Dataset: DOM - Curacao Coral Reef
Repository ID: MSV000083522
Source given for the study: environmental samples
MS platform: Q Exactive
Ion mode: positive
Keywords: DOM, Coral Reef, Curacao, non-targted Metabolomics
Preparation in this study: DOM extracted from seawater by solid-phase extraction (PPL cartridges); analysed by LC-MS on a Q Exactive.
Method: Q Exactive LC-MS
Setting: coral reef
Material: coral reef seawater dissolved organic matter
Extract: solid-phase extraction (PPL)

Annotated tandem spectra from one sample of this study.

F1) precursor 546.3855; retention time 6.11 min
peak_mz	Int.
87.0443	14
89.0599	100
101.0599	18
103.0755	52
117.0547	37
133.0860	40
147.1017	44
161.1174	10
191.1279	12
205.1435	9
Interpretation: Likely formula C25H52O11 ([M+NH4]+, ion C25H56NO11+). Likely class: Organooxygen compounds. Estimated probability 0.97.
Peaks:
- 87.0443 C4H7O2+
- 89.0599 C4H9O2+
- 101.0599 C5H9O2+
- 103.0755 C5H11O2+
- 117.0547 C5H9O3+
- 133.0860 C6H13O3+
- 147.1017 C7H15O3+
- 161.1174 C8H17O3+
- 191.1279 C9H19O4+
- 205.1435 C10H21O4+

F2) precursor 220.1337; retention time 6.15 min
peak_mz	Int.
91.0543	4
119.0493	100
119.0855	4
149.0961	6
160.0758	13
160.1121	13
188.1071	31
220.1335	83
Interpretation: The ion is C13H18NO2+. Likely class: Benzene and substituted derivatives. Estimated probability 1.00.
Peaks:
- 91.0543 C7H7+
- 119.0493 C8H7O+
- 119.0855 C9H11+
- 149.0961 C10H13O+
- 160.0758 C10H10NO+
- 160.1121 C11H14N+
- 188.1071 C12H14NO+
- 220.1335 C13H18NO2+ (precursor)

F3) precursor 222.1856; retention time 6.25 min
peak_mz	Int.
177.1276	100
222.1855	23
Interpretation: The ion is C14H24NO+. Estimated probability 0.99.
Peaks:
- 177.1276 C12H17O+
- 222.1855 C14H24NO+ (precursor)

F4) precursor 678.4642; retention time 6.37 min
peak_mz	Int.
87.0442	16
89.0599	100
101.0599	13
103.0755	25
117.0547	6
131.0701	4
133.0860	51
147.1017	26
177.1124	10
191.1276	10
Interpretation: Likely formula C31H64O14 ([M+NH4]+, ion C31H68NO14+). Likely class: Organooxygen compounds. Estimated probability 0.93.
Peaks:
- 87.0442 C4H7O2+
- 89.0599 C4H9O2+
- 101.0599 C5H9O2+
- 103.0755 C5H11O2+
- 117.0547 C5H9O3+
- 131.0701 C6H11O3+
- 133.0860 C6H13O3+
- 147.1017 C7H15O3+
- 177.1124 C8H17O4+
- 191.1276 C9H19O4+

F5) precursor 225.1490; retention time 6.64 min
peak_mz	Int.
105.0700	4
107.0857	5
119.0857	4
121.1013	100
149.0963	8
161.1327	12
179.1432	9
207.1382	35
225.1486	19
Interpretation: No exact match. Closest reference: 2-Methyl-3-methoxy-4-phenylbutyric acid, COC(Cc1ccccc1)C(C)C(=O)O ([M+H]+ 209.1172), shifted by +16.0313 (+CH4). So [M+H]+ of C13H20O3. The scaffold is a hypothesis.
Peaks:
- 105.0700 C8H9+
- 107.0857 C8H11+
- 119.0857 C9H11+
- 121.1013 C9H13+
- 149.0963 C10H13O+
- 161.1327 C12H17+
- 179.1432 C12H19O+
- 207.1382 C13H19O2+
- 225.1486 C13H21O3+ (precursor)

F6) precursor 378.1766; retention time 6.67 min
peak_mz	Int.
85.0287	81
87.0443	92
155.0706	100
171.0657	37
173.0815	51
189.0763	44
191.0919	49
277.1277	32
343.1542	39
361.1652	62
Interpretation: Likely formula C16H24O9 ([M+NH4]+, ion C16H28NO9+). Estimated probability 0.95.
Peaks:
- 85.0287 C4H5O2+
- 87.0443 C4H7O2+
- 155.0706 C8H11O3+
- 171.0657 C8H11O4+
- 173.0815 C8H13O4+
- 189.0763 C8H13O5+
- 191.0919 C8H15O5+
- 277.1277 C12H21O7+

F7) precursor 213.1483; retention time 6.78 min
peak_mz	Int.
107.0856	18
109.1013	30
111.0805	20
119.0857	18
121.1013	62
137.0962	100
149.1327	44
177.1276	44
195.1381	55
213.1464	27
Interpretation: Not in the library, but it fragments like Loliolide (CC1(C)CC(O)CC2(C)OC(=O)C=C12) offset by +16.0313 = +CH4. That gives C12H20O3 ([M+H]+). The formula is firmer than the structure.
Peaks:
- 107.0856 C8H11+
- 109.1013 C8H13+
- 111.0805 C7H11O+
- 119.0857 C9H11+
- 121.1013 C9H13+
- 137.0962 C9H13O+
- 149.1327 C11H17+
- 177.1276 C12H17O+
- 195.1381 C12H19O2+
- 213.1464 C12H21O3+ (precursor)

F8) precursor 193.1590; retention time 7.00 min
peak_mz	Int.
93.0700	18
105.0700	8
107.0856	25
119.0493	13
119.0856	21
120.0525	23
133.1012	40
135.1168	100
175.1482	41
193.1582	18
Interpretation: Likely formula C13H20O ([M+H]+, ion C13H21O+). Estimated probability 0.78.
Peaks:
- 93.0700 C7H9+
- 105.0700 C8H9+
- 107.0856 C8H11+
- 119.0856 C9H11+
- 133.1012 C10H13+
- 135.1168 C10H15+
- 175.1482 C13H19+
- 193.1582 C13H21O+ (precursor)
Structure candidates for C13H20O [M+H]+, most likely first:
- Ionone, CC(=O)C=CC1C(C)=CCCC1(C)C: 9%
- 1-(3-methyl-6-prop-1-en-2-ylcyclohex-2-en-1-yl)propan-2-one, C=C(C)C1CCC(C)=CC1CC(C)=O: 5%
- pseudoionone, CC(=O)C=CC=C(C)CCC=C(C)C: 4%
- other: 82%

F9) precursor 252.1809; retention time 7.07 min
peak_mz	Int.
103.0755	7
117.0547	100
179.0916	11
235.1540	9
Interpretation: The ion is C11H26NO5+. Estimated probability 1.00.
Peaks:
- 103.0755 C5H11O2+
- 117.0547 C5H9O3+
- 179.0916 C7H15O5+
- 235.1540 C11H23O5+

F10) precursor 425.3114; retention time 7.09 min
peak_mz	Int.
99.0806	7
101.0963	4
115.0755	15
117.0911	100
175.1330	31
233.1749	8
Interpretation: The ion is C21H45O8+. Likely class: Organooxygen compounds. Estimated probability 1.00.
Peaks:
- 99.0806 C6H11O+
- 101.0963 C6H13O+
- 115.0755 C6H11O2+
- 117.0911 C6H13O2+
- 175.1330 C9H19O3+
- 233.1749 C12H25O4+

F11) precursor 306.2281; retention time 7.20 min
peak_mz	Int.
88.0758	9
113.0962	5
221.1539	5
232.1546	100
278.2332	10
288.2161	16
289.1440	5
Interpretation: Likely formula C15H31NO5 ([M+H]+, ion C15H32NO5+). Likely class: Organooxygen compounds. Estimated probability 0.93.
Peaks:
- 88.0758 C4H10NO+
- 113.0962 C7H13O+
- 221.1539 C14H21O2+
- 232.1546 C11H22NO4+
- 278.2332 C14H32NO4+
Structure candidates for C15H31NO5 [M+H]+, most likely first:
- CCCCOCC(O)CN(C=O)CC(O)COCCCC (in silico): 16%
- other: 84%

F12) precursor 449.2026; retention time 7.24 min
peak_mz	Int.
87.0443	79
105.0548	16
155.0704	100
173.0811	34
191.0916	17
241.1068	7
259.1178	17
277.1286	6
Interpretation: The ion is C20H33O11+. Likely class: Carboxylic acids and derivatives. Estimated probability 1.00.
Peaks:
- 87.0443 C4H7O2+
- 105.0548 C4H9O3+
- 155.0704 C8H11O3+
- 173.0811 C8H13O4+
- 191.0916 C8H15O5+
- 241.1068 C12H17O5+
- 259.1178 C12H19O6+
- 277.1286 C12H21O7+
